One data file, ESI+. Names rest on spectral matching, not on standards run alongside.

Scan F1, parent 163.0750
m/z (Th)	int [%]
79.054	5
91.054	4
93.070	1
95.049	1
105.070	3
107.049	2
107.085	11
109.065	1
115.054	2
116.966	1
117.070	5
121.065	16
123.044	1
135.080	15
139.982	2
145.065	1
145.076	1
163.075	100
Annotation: Ion formula C10H11O2+; adduct and structure open. Eluted at 2.3 min.
Annotated peaks: 79.054 = C6H7+; 91.054 = C7H7+; 93.070 = C7H9+; 95.049 = C6H7O+; 105.070 = C8H9+; 107.049 = C7H7O+; 107.085 = C8H11+; 109.065 = C7H9O+; 115.054 = C9H7+; 117.070 = C9H9+; 121.065 = C8H9O+; 123.044 = C7H7O2+; 135.080 = C9H11O+; 145.065 = C10H9O+; 163.075 = precursor

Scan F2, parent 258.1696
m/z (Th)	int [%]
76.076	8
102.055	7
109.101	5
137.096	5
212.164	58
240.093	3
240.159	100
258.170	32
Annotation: C13H24NO4+; most likely C13H23NO4 as [M+H]+. No structure assigned. Likely class: Carboxylic acids and derivatives. Eluted at 2.1 min.
Annotated peaks: 76.076 = C3H10NO+; 102.055 = C4H8NO2+; 109.101 = C8H13+; 137.096 = C9H13O+; 212.164 = C12H22NO2+; 240.159 = C13H22NO3+; 258.170 = precursor
Candidates for C13H23NO4 [M+H]+, with the chance of each: CC1(C(=O)O)CCC(C(=O)NCCCO)C1(C)C (0.09); CN(CCO)C(=O)C1CCC(C)(C(=O)O)C1(C)C (in silico) (0.07); COCCNC(=O)C1CCC(C)(C(=O)O)C1(C)C (0.05); CN(CCO)C(=O)CC1(C(=O)O)CCCCCC1 (0.04); not listed (0.75)

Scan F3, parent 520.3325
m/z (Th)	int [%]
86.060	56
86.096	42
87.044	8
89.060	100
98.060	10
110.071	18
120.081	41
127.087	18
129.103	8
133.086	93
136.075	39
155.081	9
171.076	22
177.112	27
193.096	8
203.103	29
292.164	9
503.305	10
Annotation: Ion formula C22H50NO12+; adduct and structure open. Likely class: Organooxygen compounds. Eluted at 2.2 min.
Annotated peaks: 87.044 = C4H7O2+; 89.060 = C4H9O2+; 133.086 = C6H13O3+; 177.112 = C8H17O4+; 503.305 = C22H47O12+

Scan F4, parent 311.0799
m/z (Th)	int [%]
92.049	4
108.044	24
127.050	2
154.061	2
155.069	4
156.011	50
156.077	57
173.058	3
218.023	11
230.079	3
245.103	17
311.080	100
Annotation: [M+H]+, C12H14N4O4S, COc1cc(NS(=O)(=O)c2ccc(N)cc2)nc(OC)n1, Sulfadimethoxine [level 2] Regioisomers cannot be ruled out by MS2. Belongs to Benzenoids > Benzene and substituted derivatives. Eluted at 2.9 min.
Annotated peaks: 92.049 = C6H6N+ (*c1ccc(N)cc1); 108.044 = C6H6NO+; 127.050 = C5H7N2O2+; 154.061 = C6H8N3O2+ (*Nc1cc(OC)nc(OC)n1); 156.011 = C6H6NO2S+ (*S(=O)(=O)c1ccc(N)cc1); 156.077 = C6H10N3O2+ (*Nc1cc(OC)nc(OC)n1); 218.023 = C6H8N3O4S+ (*S(=O)(=O)Nc1cc(OC)nc(OC)n1); 245.103 = C12H13N4O2+; 311.080 = precursor

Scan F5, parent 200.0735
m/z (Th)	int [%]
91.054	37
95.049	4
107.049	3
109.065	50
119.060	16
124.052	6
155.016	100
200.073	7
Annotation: Ion formula C9H14NO2S+; adduct and structure open. Likely class: Benzene and substituted derivatives. Eluted at 3.2 min.
Annotated peaks: 91.054 = C7H7+; 109.065 = C7H9O+; 155.016 = C7H7O2S+; 200.073 = precursor

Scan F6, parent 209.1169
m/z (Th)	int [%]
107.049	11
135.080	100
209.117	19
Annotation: Ion formula C12H17O3+; adduct and structure open. Eluted at 2.9 min.
Annotated peaks: 107.049 = C7H7O+; 135.080 = C9H11O+; 209.117 = precursor

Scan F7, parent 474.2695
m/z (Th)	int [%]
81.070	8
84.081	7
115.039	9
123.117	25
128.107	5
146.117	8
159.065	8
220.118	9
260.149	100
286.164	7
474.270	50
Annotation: C23H40NO9+; most likely C23H39NO9 as [M+H]+. No structure assigned. Likely class: Carboxylic acids and derivatives. Eluted at 2.7 min.
Annotated peaks: 81.070 = C6H9+; 84.081 = C5H10N+; 115.039 = C5H7O3+; 123.117 = C9H15+; 128.107 = C7H14NO+; 146.117 = C7H16NO2+; 159.065 = C7H11O4+; 220.118 = C9H18NO5+; 260.149 = C12H22NO5+; 286.164 = C14H24NO5+; 474.270 = precursor
Candidates for C23H39NO9 [M+H]+, with the chance of each: COC(=O)CCC(=O)OCCOCCN1C(C)(C)CC(OC(=O)CCC(=O)OC)CC1(C)C (in silico) (0.22); not listed (0.78)

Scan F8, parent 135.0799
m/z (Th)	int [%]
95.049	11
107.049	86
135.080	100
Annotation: Ion formula C9H11O+; adduct and structure open. Likely class: Phenol ethers. Eluted at 3.1 min.
Annotated peaks: 95.049 = C6H7O+; 107.049 = C7H7O+; 135.080 = precursor

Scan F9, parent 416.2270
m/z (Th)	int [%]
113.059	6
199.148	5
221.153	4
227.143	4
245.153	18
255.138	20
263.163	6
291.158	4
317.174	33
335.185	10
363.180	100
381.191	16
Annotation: C20H34NO8+; most likely C20H30O8 as [M+NH4]+. No structure assigned. Eluted at 3.0 min.
Annotated peaks: 113.059 = C6H9O2+; 199.148 = C15H19+; 227.143 = C16H19O+; 255.138 = C17H19O2+; 263.163 = C16H23O3+; 291.158 = C17H23O4+; 317.174 = C19H25O4+; 335.185 = C19H27O5+; 363.180 = C20H27O6+; 381.191 = C20H29O7+

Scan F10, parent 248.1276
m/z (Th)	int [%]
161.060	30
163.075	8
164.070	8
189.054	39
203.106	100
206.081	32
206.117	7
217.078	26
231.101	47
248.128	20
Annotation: Ion formula C14H18NO3+; adduct and structure open. Eluted at 2.8 min.
Annotated peaks: 161.060 = C10H9O2+; 163.075 = C10H11O2+; 164.070 = C9H10NO2+; 189.054 = C11H9O3+; 203.106 = C13H15O2+; 206.081 = C11H12NO3+; 206.117 = C12H16NO2+; 231.101 = C14H15O3+; 248.128 = precursor

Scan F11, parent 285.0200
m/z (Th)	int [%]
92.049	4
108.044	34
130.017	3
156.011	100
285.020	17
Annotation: C10H9ClN4O2S, seen as [M+H]+. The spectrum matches Sulfachloropyridazine, Nc1ccc(S(=O)(=O)Nc2ccc(Cl)nn2)cc1 (MSI level 2). (Benzenoids / Benzene and substituted derivatives). Eluted at 2.4 min.
Annotated peaks: 92.049 = C6H6N+ (*c1ccc(N)cc1); 108.044 = C6H6NO+; 130.017 = C4H5ClN3+ (*Nc1ccc(Cl)nn1); 156.011 = C6H6NO2S+ (*S(=O)(=O)c1ccc(N)cc1); 285.020 = precursor

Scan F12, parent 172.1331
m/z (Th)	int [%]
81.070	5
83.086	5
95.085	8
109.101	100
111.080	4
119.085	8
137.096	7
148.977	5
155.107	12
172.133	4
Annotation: C9H18NO2+; most likely C9H14O2 as [M+NH4]+. No structure assigned. Eluted at 2.1 min.
Annotated peaks: 81.070 = C6H9+; 83.086 = C6H11+; 95.085 = C7H11+; 109.101 = C8H13+; 111.080 = C7H11O+; 119.085 = C9H11+; 137.096 = C9H13O+; 155.107 = C9H15O2+; 172.133 = precursor

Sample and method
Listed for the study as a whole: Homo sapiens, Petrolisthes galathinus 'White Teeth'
Mass spectrometer: Q Exactive
Sample: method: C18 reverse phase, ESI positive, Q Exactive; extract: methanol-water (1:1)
Title: phase2 1000 teeth
